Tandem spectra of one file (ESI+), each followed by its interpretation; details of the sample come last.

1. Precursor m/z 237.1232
{120.081, 999} "C8H10N+"
{237.123, 204} "precursor"
{121.084, 91}
{192.102, 89} "C11H14NO2+ (CH3NO lost)"
{192.066, 87} "C10H10NO3+ (C2H7N lost)"
{86.097, 81} "C5H12N+"
{219.113, 65} "C12H15N2O2+ (H2O lost)"
{84.081, 62} "C5H10N+"
{72.081, 60} "C4H10N+"
{132.081, 58} "C9H10N+"
{178.087, 46} "C10H12NO2+ (C2H5NO lost)"
{195.113, 42} "C10H15N2O2+ (C2H2O lost)"
{146.060, 41} "C9H8NO+ (C3H9NO2 lost)"
Annotation: Ion C12H17N2O3+, likely [M+H]+ of C12H16N2O3; structure open. RT = 0.6 min

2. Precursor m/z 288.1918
{159.149, 999} "C8H19N2O+"
{86.097, 650} "C5H12N+"
{173.129, 411} "C8H17N2O2+"
{142.123, 351} "C8H16NO+"
{225.160, 268} "C12H21N2O2+ (CH5NO2 lost)"
{288.192, 248} "precursor"
{84.081, 223} "C5H10N+"
{271.165, 151} "C13H23N2O4+ (NH3 lost)"
{169.134, 124} "C9H17N2O+"
{143.118, 122} "C7H15N2O+"
{185.165, 101} "C10H21N2O+"
{152.107, 100} "C9H14NO+"
{201.124, 89} "C9H17N2O3+ (C4H9NO lost)"
{72.081, 87} "C4H10N+"
{70.065, 87} "C4H8N+"
{84.044, 76} "C4H6NO+"
{160.152, 75}
{226.071, 58}
{86.060, 50} "C4H8NO+"
{116.071, 48} "C5H10NO2+"
{130.050, 43} "C5H8NO3+"
{130.087, 42} "C6H12NO2+"
Annotation: Formula C13H25N3O4 ([M+H]+), rings plus double bonds: 3. No structure assigned. RT = 0.6 min

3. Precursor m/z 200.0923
{154.086, 999} "C8H12NO2+ (CH2O2 lost)"
{200.092, 207} "precursor"
{126.092, 155} "C7H12NO+ (C2H2O3 lost)"
{182.082, 121} "C9H12NO3+ (H2O lost)"
{155.090, 96}
{86.097, 58} "C5H12N+"
{84.044, 55} "C4H6NO+"
{130.050, 45} "C5H8NO3+ (C4H6O lost)"
{128.951, 44}
{70.065, 43} "C4H8N+"
Annotation: Best ion formula, uncertain: C9H14NO4+. RT = 0.6 min

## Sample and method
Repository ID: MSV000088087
